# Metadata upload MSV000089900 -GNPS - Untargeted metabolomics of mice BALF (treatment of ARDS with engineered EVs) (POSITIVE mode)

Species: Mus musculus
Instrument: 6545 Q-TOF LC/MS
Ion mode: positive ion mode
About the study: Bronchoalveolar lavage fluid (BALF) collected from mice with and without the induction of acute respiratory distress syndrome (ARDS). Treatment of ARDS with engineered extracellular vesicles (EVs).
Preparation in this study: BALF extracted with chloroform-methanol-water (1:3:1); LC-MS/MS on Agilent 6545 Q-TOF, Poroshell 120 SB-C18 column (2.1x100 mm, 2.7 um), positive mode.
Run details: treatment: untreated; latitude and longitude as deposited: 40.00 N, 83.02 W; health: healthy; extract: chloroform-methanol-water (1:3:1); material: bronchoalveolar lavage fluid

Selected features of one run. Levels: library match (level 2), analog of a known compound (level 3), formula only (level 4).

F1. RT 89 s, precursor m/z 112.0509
m/z 67.0286 (61) <C3H3N2+ (CH3NO lost)>
m/z 94.0400 (100) <C4H4N3+ (H2O lost)>
m/z 95.0473 (8)
-> Likely formula C4H5N3O ([M+H]+, ion C4H6N3O+).

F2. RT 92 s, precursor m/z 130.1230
m/z 56.0485 (12) <C3H6N+ (C4H10O lost)>
m/z 57.0326 (13) <C3H5O+ (C4H11N lost)>
m/z 70.0646 (39) <C4H8N+ (C3H8O lost)>
m/z 84.0436 (11)
m/z 84.0801 (22) <C5H10N+ (C2H6O lost)>
m/z 84.9577 (8)
m/z 85.0812 (6)
m/z 99.0771 (8)
m/z 112.1129 (47) <C7H14N+ (H2O lost)>
m/z 130.1226 (100) <precursor>
-> Likely formula C7H15NO ([M+H]+, ion C7H16NO+).

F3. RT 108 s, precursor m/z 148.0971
m/z 60.0437 (19) <C2H6NO+ (C4H8O2 lost)>
m/z 69.9838 (3)
m/z 70.0286 (5) <C3H4NO+ (C3H10O2 lost)>
m/z 74.0241 (100) <C2H4NO2+ (C4H10O lost)>
m/z 84.0428 (6)
m/z 85.0431 (7)
m/z 86.0593 (7) <C4H8NO+ (C2H6O2 lost)>
m/z 88.0403 (15) <C3H6NO2+ (C3H8O lost)>
m/z 106.0486 (13)
-> Ion formula C6H14NO3+; adduct and structure open. Class: Carboxylic acids and derivatives.

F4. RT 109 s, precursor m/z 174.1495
m/z 56.0490 (10) <C3H6N+>
m/z 59.0485 (12) <C3H7O+>
m/z 70.0663 (8) <C4H8N+>
m/z 82.0637 (6)
m/z 96.0814 (7) <C6H10N+ (C3H10O2 lost)>
m/z 97.0877 (5)
m/z 98.0969 (91) <C6H12N+ (C3H8O2 lost)>
m/z 110.0967 (5) <C7H12N+ (C2H8O2 lost)>
m/z 156.1389 (6) <C9H18NO+ (H2O lost)>
m/z 174.1479 (100) <precursor>
-> Ion formula C9H20NO2+; adduct and structure open.
Structure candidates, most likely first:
  Triisopropanolamine, CC(O)CN(CC(C)O)CC(C)O as [M+H-H2O]+ (0.30)
  1-(2,6-dimethylmorpholin-4-yl)propan-2-ol, CC(O)CN1CC(C)OC(C)C1 as [M+H]+ (0.14)
  not listed (0.56)

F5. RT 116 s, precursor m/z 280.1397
m/z 73.0293 (15)
m/z 118.0863 (38) <C5H12NO2+>
m/z 130.0859 (29) <C6H12NO2+>
m/z 161.0660 (14)
m/z 164.9250 (15)
m/z 198.1129 (25) <C10H16NO3+ (CH6O4 lost)>
m/z 216.1242 (93) <C10H18NO4+ (CH2O2 + H2O lost)>
m/z 234.1310 (24)
m/z 244.1183 (97) <C11H18NO5+ (2 H2O lost)>
m/z 262.1280 (100) <C11H20NO6+ (H2O lost)>
-> Level 3: related to the [M+H]+ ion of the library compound, CC(C)(C)C(N)C(=O)OCC(=O)C(O)C(O)C(O)CO, with -CH2 (-14.0157 Da). Ion C11H22NO7+, neutral C11H21NO7. Treat the relationship as a lead only.

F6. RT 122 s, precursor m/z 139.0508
m/z 68.0490 (5) <C4H6N+ (C2HNO2 lost)>
m/z 93.0452 (39) <C5H5N2+ (CH2O2 lost)>
m/z 95.0607 (29) <C5H7N2+ (CO2 lost)>
m/z 97.0395 (3) <C4H5N2O+ (C2H2O lost)>
m/z 121.0400 (100) <C6H5N2O+ (H2O lost)>
m/z 139.0507 (91) <precursor>
-> C6H6N2O2, seen as [M+H]+. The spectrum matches Urocanic acid, O=C(O)C=Cc1cnc[nH]1 (MSI level 2). (Organoheterocyclic compounds > Azoles)

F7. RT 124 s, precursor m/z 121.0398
m/z 66.0339 (20) <C4H4N+ (C2HNO lost)>
m/z 84.9593 (10)
m/z 93.0451 (93) <C5H5N2+ (CO lost)>
m/z 121.0393 (100) <precursor>
-> Ion formula C6H5N2O+; adduct and structure open.

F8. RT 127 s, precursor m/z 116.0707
m/z 70.0654 (13) <C4H8N+ (CH2O2 lost)>
m/z 72.9382 (1)
m/z 80.0485 (2) <C5H6N+ (2 H2O lost)>
m/z 84.9596 (3)
m/z 86.0461 (1)
m/z 87.9243 (3)
m/z 98.0596 (4) <C5H8NO+ (H2O lost)>
m/z 98.9365 (2)
m/z 99.0671 (2)
m/z 116.0710 (100) <precursor>
-> Likely formula C5H9NO2 ([M+H]+, ion C5H10NO2+).
Structure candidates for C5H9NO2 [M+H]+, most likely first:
  2-(methylamino)but-2-enoic acid, CC=C(NC)C(=O)O (0.09)
  2-methyl-3,4-dihydro-2H-pyrrole-3,4-diol, CC1N=CC(O)C1O (0.05)
  Proline, O=C(O)C1CCCN1 (0.03)
  not listed (0.83)

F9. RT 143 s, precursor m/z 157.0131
m/z 55.0167 (12) <C3H3O+>
m/z 68.9966 (76) <C3HO2+ (C3H4O3 lost)>
m/z 111.0075 (100) <C5H3O3+ (CH2O2 lost)>
m/z 138.9707 (8)
m/z 139.0021 (23)
-> Ion formula C6H5O5+; adduct and structure open.

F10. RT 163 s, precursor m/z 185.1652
m/z 58.0655 (46) <C3H8N+>
m/z 81.0709 (14) <C6H9+>
m/z 107.0828 (9)
m/z 112.0760 (100) <C6H10NO+ (C4H11N lost)>
m/z 123.1170 (98) <C9H15+ (CH6N2O lost)>
m/z 136.9835 (17)
m/z 140.1062 (10) <C8H14NO+ (C2H7N lost)>
m/z 152.9781 (9)
m/z 168.1387 (11) <C10H18NO+ (NH3 lost)>
m/z 185.1651 (99) <precursor>
-> Ion formula C10H21N2O+; adduct and structure open.

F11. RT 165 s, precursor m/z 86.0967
m/z 56.0492 (8) <C3H6N+ (C2H6 lost)>
m/z 57.0574 (89)
m/z 58.0651 (32) <C3H8N+ (C2H4 lost)>
m/z 67.0510 (5)
m/z 69.0698 (93) <C5H9+ (NH3 lost)>
m/z 86.0966 (100) <precursor>
-> Ion formula C5H12N+; adduct and structure open. Possibly formed in the source.

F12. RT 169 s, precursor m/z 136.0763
m/z 91.0546 (100) <C7H7+ (CH3NO lost)>
m/z 107.0502 (6) <C7H7O+ (CH3N lost)>
m/z 119.0490 (26) <C8H7O+ (NH3 lost)>
m/z 136.0759 (44) <precursor>
-> Ion formula C8H10NO+; adduct and structure open. Possibly formed in the source.

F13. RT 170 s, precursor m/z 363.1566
m/z 123.0458 (5)
m/z 136.0760 (60) <C8H10NO+>
m/z 147.0439 (8) <C9H7O2+>
m/z 165.0551 (100) <C9H9O3+>
m/z 182.0816 (85) <C9H12NO3+>
-> Ion formula C18H23N2O6+; adduct and structure open. Class: Carboxylic acids and derivatives.

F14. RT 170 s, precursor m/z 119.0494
m/z 55.0002 (3)
m/z 65.0381 (21) <C5H5+ (C3H2O lost)>
m/z 68.9833 (14)
m/z 86.9582 (5)
m/z 91.0543 (100) <C7H7+ (CO lost)>
m/z 92.0600 (3)
m/z 96.9885 (6)
m/z 100.9337 (4)
m/z 101.0403 (4)
m/z 119.0487 (34) <precursor>
-> Ion formula C8H7O+; adduct and structure open. Possibly formed in the source.

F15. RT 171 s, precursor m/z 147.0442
m/z 65.0426 (8)
m/z 68.9812 (9)
m/z 91.0550 (43) <C7H7+ (C2O2 lost)>
m/z 100.9311 (5)
m/z 101.0380 (6) <C8H5+ (CH2O2 lost)>
m/z 103.0516 (8)
m/z 114.9703 (5)
m/z 114.9857 (7)
m/z 119.0492 (100) <C8H7O+ (CO lost)>
m/z 147.0450 (23) <precursor>
-> Ion formula C9H7O2+; adduct and structure open.

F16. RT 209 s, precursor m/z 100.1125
m/z 55.0545 (100) <C4H7+ (C2H7N lost)>
m/z 68.9815 (3)
m/z 71.9511 (4)
m/z 83.0864 (84) <C6H11+ (NH3 lost)>
m/z 100.1109 (18) <precursor>
-> Ion formula C6H14N+; adduct and structure open.

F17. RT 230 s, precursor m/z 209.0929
m/z 74.0247 (23) <C2H4NO2+>
m/z 94.0650 (100) <C6H8N+>
m/z 118.0650 (53) <C8H8N+ (C2H5NO3 lost)>
m/z 126.9230 (22)
m/z 136.0766 (57) <C8H10NO+ (C2H3NO2 lost)>
m/z 146.0608 (64) <C9H8NO+ (CH5NO2 lost)>
m/z 150.0549 (39) <C8H8NO2+ (C2H5NO lost)>
m/z 164.0686 (24)
m/z 174.0575 (27)
m/z 192.0661 (67) <C10H10NO3+ (NH3 lost)>
-> Level 3: C10H12N2O3 | [M+H]+ | Kynurenine or isomer | Nc1ccccc1C(=O)CC(N)C(=O)O. Compound class: Organic oxygen compounds > Organooxygen compounds.

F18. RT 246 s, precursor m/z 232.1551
m/z 60.0809 (6) <C3H10N+>
m/z 85.0288 (100) <C4H5O2+>
m/z 173.0821 (18) <C8H13O4+ (C3H9N lost)>
m/z 232.1553 (20) <precursor>
-> Lipid CAR 4:0 (C11H22NO4, [M]+), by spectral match.

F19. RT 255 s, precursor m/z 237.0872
m/z 94.0654 (49) <C6H8N+>
m/z 118.0642 (32) <C8H8N+>
m/z 120.0449 (35) <C7H6NO+>
m/z 136.0748 (89) <C8H10NO+>
m/z 146.0603 (100) <C9H8NO+ (C2H5NO3 lost)>
m/z 150.0542 (30) <C8H8NO2+ (C3H5NO2 lost)>
m/z 174.0557 (61) <C10H8NO2+ (CH5NO2 lost)>
m/z 180.9402 (14)
m/z 192.0674 (59)
m/z 202.0500 (28) <C11H8NO3+ (H2O + NH3 lost)>
-> C11H12N2O4, [M+H]+: Formylkynurenine or an isomer (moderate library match). NC(CC(=O)c1ccccc1NC=O)C(=O)O. (Organic oxygen compounds / Organooxygen compounds)

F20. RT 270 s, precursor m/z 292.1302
m/z 60.0446 (12) <C2H6NO+>
m/z 114.0202 (15)
m/z 130.0634 (20)
m/z 132.0811 (51) <C9H10N+>
m/z 144.0818 (21) <C10H10N+>
m/z 156.0815 (15) <C11H10N+>
m/z 159.0916 (100) <C10H11N2+>
m/z 201.9594 (13)
m/z 232.8969 (13)
m/z 275.1033 (80) <C14H15N2O4+ (NH3 lost)>
-> Likely formula C14H17N3O4 ([M+H]+, ion C14H18N3O4+). Class: Carboxylic acids and derivatives.
Structure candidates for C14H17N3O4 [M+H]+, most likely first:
  Trp-Ser, NC(Cc1c[nH]c2ccccc12)C(=O)NC(CO)C(=O)O (0.22)
  not listed (0.78)

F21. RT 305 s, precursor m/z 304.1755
m/z 85.0278 (60) <C4H5O2+>
m/z 106.0740 (13)
m/z 118.0878 (15)
m/z 125.0598 (47) <C7H9O2+>
m/z 143.0714 (29) <C7H11O3+>
m/z 144.1019 (30) <C7H14NO2+>
m/z 227.0914 (52) <C11H15O5+ (C3H11NO lost)>
m/z 238.8803 (12)
m/z 262.1517 (11)
m/z 304.1761 (100) <precursor>
-> Level 3: CAR 7:1;O2 | C14H25NO6 | [M+H]+.

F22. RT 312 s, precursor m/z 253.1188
m/z 60.0442 (74) <C2H6NO+>
m/z 70.0273 (9)
m/z 84.9574 (8)
m/z 120.0802 (77) <C8H10N+>
m/z 166.0861 (100) <C9H12NO2+ (C3H5NO2 lost)>
m/z 171.0328 (9)
m/z 186.9646 (7)
m/z 190.9430 (6)
m/z 207.0343 (7)
m/z 207.1112 (7) <C11H15N2O2+ (CH2O2 lost)>
-> [M+H]+ of C12H16N2O4: Ser-phe, NC(CO)C(=O)NC(Cc1ccccc1)C(=O)O, or an isomer much like it. Class: Carboxylic acids and derivatives.
Structure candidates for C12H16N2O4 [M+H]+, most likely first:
  Ser-phe, NC(CO)C(=O)NC(Cc1ccccc1)C(=O)O (0.95)
  not listed (0.05)

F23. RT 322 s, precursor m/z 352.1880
m/z 72.0805 (51) <C4H10N+>
m/z 86.0686 (10)
m/z 120.0809 (100) <C8H10N+>
m/z 219.1511 (71)
m/z 222.9565 (7)
m/z 254.1009 (7) <C12H16NO5+ (C5H10N2 lost)>
m/z 265.8382 (10)
m/z 284.9064 (8)
m/z 291.8846 (17)
m/z 302.8842 (6)
-> Ion formula C17H26N3O5+; adduct and structure open.
Structure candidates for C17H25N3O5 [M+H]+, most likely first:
  Phe-Val-Ser, CC(C)C(NC(=O)C(N)Cc1ccccc1)C(=O)NC(CO)C(=O)O (0.11)
  Phe-Ser-Val, CC(C)C(NC(=O)C(CO)NC(=O)C(N)Cc1ccccc1)C(=O)O (0.10)
  Val-Phe-Ser, CC(C)C(N)C(=O)NC(Cc1ccccc1)C(=O)NC(CO)C(=O)O (0.08)
  CCCC(N)C(=O)NC(Cc1ccccc1)C(=O)NC(CO)C(=O)O (in silico) (0.05)
  not listed (0.66)

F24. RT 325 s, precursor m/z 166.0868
m/z 101.8995 (1)
m/z 102.8482 (1)
m/z 108.9541 (4)
m/z 120.0813 (26) <C8H10N+ (CH2O2 lost)>
m/z 133.9320 (4)
m/z 133.9593 (3)
m/z 134.0340 (4)
m/z 134.9525 (2)
m/z 149.9492 (8)
m/z 166.0865 (100) <precursor>
-> Likely formula C9H11NO2 ([M+H]+, ion C9H12NO2+).
Structure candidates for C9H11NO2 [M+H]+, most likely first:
  Phenylalanine, NC(Cc1ccccc1)C(=O)O (0.14)
  not listed (0.86)

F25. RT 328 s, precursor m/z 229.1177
m/z 55.0540 (10) <C4H7+>
m/z 56.0488 (4)
m/z 72.0809 (100) <C4H10N+>
m/z 84.0441 (84) <C4H6NO+>
m/z 86.0973 (4) <C5H12N+>
m/z 116.0686 (4)
m/z 118.0859 (35) <C5H12NO2+>
m/z 138.0935 (12)
m/z 183.1133 (66) <C9H15N2O2+ (CH2O2 lost)>
m/z 229.1188 (4) <precursor>
-> Ion formula C10H17N2O4+; adduct and structure open.
Structure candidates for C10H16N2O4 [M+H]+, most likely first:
  Pyroglutamylvaline, CC(C)C(NC(=O)C1CCC(=O)N1)C(=O)O (0.29)
  3-(3,6-dioxo-5-propan-2-ylpiperazin-2-yl)propanoic acid, CC(C)C1NC(=O)C(CCC(=O)O)NC1=O (0.07)
  not listed (0.64)

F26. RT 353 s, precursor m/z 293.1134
m/z 84.0451 (35) <C4H6NO+>
m/z 136.0762 (100) <C8H10NO+>
m/z 153.0685 (14)
m/z 165.0548 (41) <C9H9O3+>
m/z 182.0827 (45) <C12H10N2+•>
m/z 203.0657 (16) <C7H11N2O5+ (C7H6 lost)>
m/z 204.9094 (13)
m/z 210.9489 (13)
m/z 247.0850 (37) <C13H13NO4+•>
m/z 247.1032 (29)
-> Likely formula C14H16N2O5 ([M+H]+, ion C14H17N2O5+). Class: Carboxylic acids and derivatives.
Structure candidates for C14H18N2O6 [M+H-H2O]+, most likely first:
  Glutamyltyrosine, NC(CCC(=O)NC(Cc1ccc(O)cc1)C(=O)O)C(=O)O (0.09)
  alpha-Glutamyl-Tyrosine, NC(CCC(=O)O)C(=O)NC(Cc1ccc(O)cc1)C(=O)O (0.09)
  not listed (0.82)

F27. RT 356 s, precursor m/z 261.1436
m/z 58.9595 (6)
m/z 84.0447 (36) <C4H6NO+>
m/z 84.0813 (5)
m/z 86.0967 (100) <C5H12N+>
m/z 97.9891 (5)
m/z 130.0496 (10) <C5H8NO3+>
m/z 132.1019 (45) <C6H14NO2+>
m/z 198.1125 (24) <C10H16NO3+ (CH5NO2 lost)>
m/z 216.9816 (5)
m/z 244.1178 (21) <C11H18NO5+ (NH3 lost)>
-> Putatively gamma-Glutamylleucine (C11H20N2O5, [M+H]+): CC(C)CC(N=C(O)CCC(N)C(=O)O)C(=O)O Stereochemistry is not determined.

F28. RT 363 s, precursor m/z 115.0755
m/z 55.0536 (5) <C4H7+ (C2H4O2 lost)>
m/z 68.9823 (25)
m/z 69.0699 (100) <C5H9+ (CH2O2 lost)>
m/z 70.9699 (3)
m/z 73.0648 (23) <C4H9O+ (C2H2O lost)>
m/z 97.0649 (15) <C6H9O+ (H2O lost)>
-> Likely formula C6H10O2 ([M+H]+, ion C6H11O2+). Class: Lactones.
Structure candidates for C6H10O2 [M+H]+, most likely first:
  Caprolactone, O=C1CCCCCO1 (0.38)
  5-Hexanolide, CC1CCCC(=O)O1 (0.07)
  Gamma-Caprolactone, CCC1CCC(=O)O1 (0.05)
  not listed (0.50)

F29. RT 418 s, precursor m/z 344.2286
m/z 87.0415 (5)
m/z 89.0593 (100) <C4H9O2+>
m/z 133.0868 (70) <C6H13O3+>
m/z 177.1127 (18) <C8H17O4+>
m/z 239.1462 (10)
m/z 283.1752 (4)
m/z 294.9709 (3)
m/z 320.8352 (3)
m/z 327.2030 (12) <C14H31O8+ (NH3 lost)>
-> [M+NH4]+ of C14H30O8: heptaethylene glycol, OCCOCCOCCOCCOCCOCCOCCO. Class: Organooxygen compounds.
Structure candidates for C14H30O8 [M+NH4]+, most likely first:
  heptaethylene glycol, OCCOCCOCCOCCOCCOCCOCCO (0.95)
  not listed (0.05)

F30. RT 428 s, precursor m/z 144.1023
m/z 50.0012 (7)
m/z 55.0525 (23)
m/z 58.0663 (21) <C3H8N+ (C4H6O2 lost)>
m/z 72.0809 (100) <C4H10N+ (C3H4O2 lost)>
m/z 84.9588 (44)
m/z 98.0050 (10)
m/z 118.9432 (5)
m/z 137.9238 (5)
m/z 139.0035 (6)
m/z 144.1029 (8) <precursor>
-> Ion formula C7H14NO2+; adduct and structure open.
